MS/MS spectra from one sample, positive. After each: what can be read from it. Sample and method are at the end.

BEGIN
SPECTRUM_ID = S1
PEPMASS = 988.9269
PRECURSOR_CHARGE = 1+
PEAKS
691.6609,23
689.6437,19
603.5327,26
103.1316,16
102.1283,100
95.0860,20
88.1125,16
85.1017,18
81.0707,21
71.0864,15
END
Ion formula C63H122NO6+; adduct and structure open. Class: Glycerolipids. Estimated probability 0.96. Retention 14.3 min.
Peak formulas, by exact mass: 691.6609 C45H87O4+; 689.6437 C45H85O4+; 95.0860 C7H11+; 85.1017 C6H13+; 81.0707 C6H9+; 71.0864 C5H11+

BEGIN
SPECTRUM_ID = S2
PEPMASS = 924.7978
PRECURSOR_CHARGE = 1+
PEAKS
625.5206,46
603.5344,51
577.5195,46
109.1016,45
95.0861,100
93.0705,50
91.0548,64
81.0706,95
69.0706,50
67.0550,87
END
Ion formula C59H106NO6+; adduct and structure open. Class: Glycerolipids. Estimated probability 1.00. Retention 14.6 min.
Peak formulas, by exact mass: 625.5206 C41H69O4+; 603.5344 C39H71O4+; 577.5195 C37H69O4+; 109.1016 C8H13+; 95.0861 C7H11+; 93.0705 C7H9+; 91.0548 C7H7+; 81.0706 C6H9+; 69.0706 C5H9+; 67.0550 C5H7+

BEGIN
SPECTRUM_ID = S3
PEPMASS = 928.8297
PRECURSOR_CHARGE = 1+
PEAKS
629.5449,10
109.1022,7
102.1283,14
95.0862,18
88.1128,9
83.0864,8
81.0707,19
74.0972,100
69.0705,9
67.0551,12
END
Ion formula C59H110NO6+; adduct and structure open. Class: Glycerolipids. Estimated probability 0.98. Retention 14.8 min.
Peak formulas, by exact mass: 109.1022 C8H13+; 95.0862 C7H11+; 83.0864 C6H11+; 81.0707 C6H9+; 69.0705 C5H9+; 67.0551 C5H7+

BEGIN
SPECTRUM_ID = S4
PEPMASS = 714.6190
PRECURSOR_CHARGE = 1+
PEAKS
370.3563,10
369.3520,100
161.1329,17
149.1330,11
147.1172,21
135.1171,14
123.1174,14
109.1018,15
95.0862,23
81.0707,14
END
Lipid: CE 22:6 (C49H76O2, [M+NH4]+). Retention 14.9 min.
Peak formulas, by exact mass: 369.3520 C27H45+; 161.1329 C12H17+; 149.1330 C11H17+; 147.1172 C11H15+; 135.1171 C10H15+; 123.1174 C9H15+; 109.1018 C8H13+; 95.0862 C7H11+; 81.0707 C6H9+

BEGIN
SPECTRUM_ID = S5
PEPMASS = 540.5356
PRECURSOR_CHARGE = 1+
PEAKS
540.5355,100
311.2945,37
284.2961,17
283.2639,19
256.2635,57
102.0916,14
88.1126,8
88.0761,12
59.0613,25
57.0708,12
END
Ion formula C34H70NO3+; adduct and structure open. Estimated probability 0.95. Retention 15.0 min.
Peak formulas, by exact mass: 540.5355 precursor; 311.2945 C20H39O2+; 284.2961 C18H38NO+; 283.2639 C18H35O2+; 256.2635 C16H34NO+; 57.0708 C4H9+

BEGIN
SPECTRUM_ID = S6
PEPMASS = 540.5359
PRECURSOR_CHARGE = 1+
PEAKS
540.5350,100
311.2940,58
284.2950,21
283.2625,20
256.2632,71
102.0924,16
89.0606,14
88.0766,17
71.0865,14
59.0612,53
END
Ion formula C34H70NO3+; adduct and structure open. Estimated probability 0.95. Retention 15.8 min.
Peak formulas, by exact mass: 540.5350 precursor; 311.2940 C20H39O2+; 284.2950 C18H38NO+; 283.2625 C18H35O2+; 256.2632 C16H34NO+; 71.0865 C5H11+

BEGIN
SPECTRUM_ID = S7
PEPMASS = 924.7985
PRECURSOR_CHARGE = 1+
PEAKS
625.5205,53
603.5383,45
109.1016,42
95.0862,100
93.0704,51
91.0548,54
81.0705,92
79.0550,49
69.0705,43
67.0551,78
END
Lipid: TG 56:6 (C59H102O6, [M+NH4]+). Only the total of carbons and double bonds is known. Retention 16.0 min.
Peak formulas, by exact mass: 625.5205 C41H69O4+; 603.5383 C39H71O4+; 109.1016 C8H13+; 95.0862 C7H11+; 93.0704 C7H9+; 91.0548 C7H7+; 81.0705 C6H9+; 79.0550 C6H7+; 69.0705 C5H9+; 67.0551 C5H7+

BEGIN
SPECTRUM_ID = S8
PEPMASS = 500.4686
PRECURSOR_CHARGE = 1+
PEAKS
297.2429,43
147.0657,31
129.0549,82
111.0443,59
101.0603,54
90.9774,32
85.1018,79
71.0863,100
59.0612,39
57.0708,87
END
C30H62NO4+; most likely C30H58O4 as [M+NH4]+. No structure assigned. Class: Fatty Acyls. Estimated probability 0.94. Retention 16.7 min.
Peak formulas, by exact mass: 147.0657 C6H11O4+; 129.0549 C6H9O3+; 111.0443 C6H7O2+; 101.0603 C5H9O2+; 85.1018 C6H13+; 71.0863 C5H11+; 57.0708 C4H9+
Structure candidates for C30H58O4 [M+NH4]+, most likely first: bis(10-methylundecyl) hexanedioate, CC(C)CCCCCCCCCOC(=O)CCCCC(=O)OCCCCCCCCCC(C)C (26%); didodecyl hexanedioate, CCCCCCCCCCCCOC(=O)CCCCC(=O)OCCCCCCCCCCCC (10%); bis(2-butyloctyl) hexanedioate, CCCCCCC(CCCC)COC(=O)CCCCC(=O)OCC(CCCC)CCCCCC (4%); bis(2-ethyldecyl) hexanedioate, CCCCCCCCC(CC)COC(=O)CCCCC(=O)OCC(CC)CCCCCCCC (3%); not listed (57%)

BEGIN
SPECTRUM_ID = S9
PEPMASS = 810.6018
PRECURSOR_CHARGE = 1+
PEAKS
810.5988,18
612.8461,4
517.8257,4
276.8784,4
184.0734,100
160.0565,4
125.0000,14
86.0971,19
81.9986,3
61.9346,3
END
Fragments are those of a phosphatidylcholine. Mass fits PC 38:4, C46H84NO8P, as [M+H]+. Sum composition; the individual chains are not resolved. Retention 17.3 min.
Peak formulas, by exact mass: 810.5988 precursor; 184.0734 C5H15NO4P+; 125.0000 C2H6O4P+; 86.0971 C5H12N+

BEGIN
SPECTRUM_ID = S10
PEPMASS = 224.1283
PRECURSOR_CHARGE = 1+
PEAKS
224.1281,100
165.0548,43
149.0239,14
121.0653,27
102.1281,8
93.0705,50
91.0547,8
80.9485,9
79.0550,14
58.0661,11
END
Ion formula C12H18NO3+; adduct and structure open. Estimated probability 1.00. Retention 17.5 min.
Peak formulas, by exact mass: 224.1281 precursor; 165.0548 C9H9O3+ (loss of C3H9N); 121.0653 C8H9O+; 93.0705 C7H9+; 91.0547 C7H7+; 79.0550 C6H7+; 58.0661 C3H8N+

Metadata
Sample origin: Homo sapiens
Study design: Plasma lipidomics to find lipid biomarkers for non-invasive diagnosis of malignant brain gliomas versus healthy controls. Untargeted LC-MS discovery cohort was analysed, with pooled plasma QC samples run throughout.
Extract: chloroform/methanol (2:1)
Material: plasma
Dataset: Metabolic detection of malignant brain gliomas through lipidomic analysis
